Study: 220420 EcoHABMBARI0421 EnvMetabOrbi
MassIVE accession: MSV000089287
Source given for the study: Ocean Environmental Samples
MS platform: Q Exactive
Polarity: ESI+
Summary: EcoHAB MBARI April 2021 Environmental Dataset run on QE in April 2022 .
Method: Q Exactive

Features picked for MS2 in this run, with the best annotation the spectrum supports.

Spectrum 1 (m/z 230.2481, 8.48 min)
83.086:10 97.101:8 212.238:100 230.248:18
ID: C14H32NO+; most likely C14H31NO as [M+H]+. No structure assigned.
Peak assignments: 83.086 C6H11+; 97.101 C7H13+; 212.238 C14H30N+; 230.248 precursor

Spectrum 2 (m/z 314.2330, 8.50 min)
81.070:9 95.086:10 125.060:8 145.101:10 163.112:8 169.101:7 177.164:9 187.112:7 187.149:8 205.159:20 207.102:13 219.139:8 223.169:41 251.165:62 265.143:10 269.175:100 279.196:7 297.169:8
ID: C17H32NO4+; most likely C17H28O4 as [M+NH4]+. No structure assigned.
Peak assignments: 81.070 C6H9+; 95.086 C7H11+; 125.060 C7H9O2+; 145.101 C11H13+; 163.112 C11H15O+; 169.101 C13H13+; 177.164 C13H21+; 187.149 C14H19+; 205.159 C14H21O+; 219.139 C14H19O2+; 223.169 C14H23O2+; 251.165 C15H23O3+; 269.175 C15H25O4+; 279.196 C17H27O3+

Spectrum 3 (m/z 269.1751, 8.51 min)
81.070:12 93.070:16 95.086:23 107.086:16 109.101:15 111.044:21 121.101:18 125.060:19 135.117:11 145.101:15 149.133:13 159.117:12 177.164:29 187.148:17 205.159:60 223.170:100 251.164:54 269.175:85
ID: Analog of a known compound (CC(C(=O)O)=C1CCC2(C)CCC(O)C(C)C2C1=O); mass difference +2.0157, +H2. Likely C15H24O4, observed as [M+H]+. The scaffold is a hypothesis. Co-elutes with 2, which gives this ion as a fragment: possibly formed in the source.
Peak assignments: 81.070 C6H9+; 93.070 C7H9+; 95.086 C7H11+; 107.086 C8H11+; 109.101 C8H13+; 121.101 C9H13+; 135.117 C10H15+; 145.101 C11H13+; 149.133 C11H17+; 159.117 C12H15+; 177.164 C13H21+; 187.148 C14H19+; 205.159 C14H21O+; 223.170 C14H23O2+; 251.164 C15H23O3+; 269.175 precursor

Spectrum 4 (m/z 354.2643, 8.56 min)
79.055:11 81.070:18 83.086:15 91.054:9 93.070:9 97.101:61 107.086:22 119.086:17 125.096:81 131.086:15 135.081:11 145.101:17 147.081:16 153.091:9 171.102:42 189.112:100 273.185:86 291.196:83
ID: C20H36NO4+; most likely C20H32O4 as [M+NH4]+. No structure assigned.
Peak assignments: 79.055 C6H7+; 81.070 C6H9+; 83.086 C6H11+; 91.054 C7H7+; 93.070 C7H9+; 97.101 C7H13+; 107.086 C8H11+; 119.086 C9H11+; 125.096 C8H13O+; 131.086 C10H11+; 135.081 C9H11O+; 145.101 C11H13+; 147.081 C10H11O+; 153.091 C9H13O2+; 171.102 C9H15O3+; 189.112 C9H17O4+; 273.185 C18H25O2+; 291.196 C18H27O3+

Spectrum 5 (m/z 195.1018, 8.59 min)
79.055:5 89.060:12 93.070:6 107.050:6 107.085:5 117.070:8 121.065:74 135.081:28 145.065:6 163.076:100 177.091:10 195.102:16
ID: Level 3: related to the [M+H]+ ion of Methyl jasmonate, CCC=CCC1C(=O)CCC1CC(=O)OC, with -C2H6 (-30.0470 Da). That gives C11H14O3 ([M+H]+). Treat the relationship as a lead only.
Peak assignments: 79.055 C6H7+; 93.070 C7H9+; 107.085 C8H11+; 117.070 C9H9+; 121.065 C8H9O+; 135.081 C9H11O+; 145.065 C10H9O+; 163.076 C10H11O2+; 177.091 C11H13O2+; 195.102 precursor

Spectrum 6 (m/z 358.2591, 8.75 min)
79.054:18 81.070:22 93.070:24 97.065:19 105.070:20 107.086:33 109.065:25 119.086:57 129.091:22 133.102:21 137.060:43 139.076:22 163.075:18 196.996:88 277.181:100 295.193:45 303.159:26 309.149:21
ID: C19H36NO5+; most likely C19H32O5 as [M+NH4]+. No structure assigned.
Peak assignments: 79.054 C6H7+; 81.070 C6H9+; 93.070 C7H9+; 97.065 C6H9O+; 105.070 C8H9+; 107.086 C8H11+; 109.065 C7H9O+; 119.086 C9H11+; 129.091 C7H13O2+; 133.102 C10H13+; 137.060 C8H9O2+; 139.076 C8H11O2+; 163.075 C10H11O2+; 277.181 C17H25O3+

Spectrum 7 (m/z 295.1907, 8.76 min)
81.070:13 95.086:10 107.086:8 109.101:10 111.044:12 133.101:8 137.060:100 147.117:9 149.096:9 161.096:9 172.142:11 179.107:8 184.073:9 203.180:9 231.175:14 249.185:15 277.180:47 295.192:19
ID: Composition C17H27O4+; not identified further.
Peak assignments: 81.070 C6H9+; 95.086 C7H11+; 107.086 C8H11+; 109.101 C8H13+; 111.044 C6H7O2+; 133.101 C10H13+; 137.060 C8H9O2+; 147.117 C11H15+; 149.096 C10H13O+; 161.096 C11H13O+; 179.107 C11H15O2+; 203.180 C15H23+; 231.175 C16H23O+; 249.185 C16H25O2+; 277.180 C17H25O3+; 295.192 precursor

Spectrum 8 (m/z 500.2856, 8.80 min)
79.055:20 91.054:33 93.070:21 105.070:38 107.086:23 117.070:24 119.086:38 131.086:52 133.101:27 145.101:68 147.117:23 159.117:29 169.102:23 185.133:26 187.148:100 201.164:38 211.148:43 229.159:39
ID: Composition C25H42NO9+; not identified further.
Peak assignments: 79.055 C6H7+; 91.054 C7H7+; 93.070 C7H9+; 105.070 C8H9+; 107.086 C8H11+; 117.070 C9H9+; 119.086 C9H11+; 131.086 C10H11+; 133.101 C10H13+; 145.101 C11H13+; 147.117 C11H15+; 159.117 C12H15+; 169.102 C13H13+; 185.133 C14H17+; 187.148 C14H19+; 201.164 C15H21+; 211.148 C16H19+; 229.159 C16H21O+
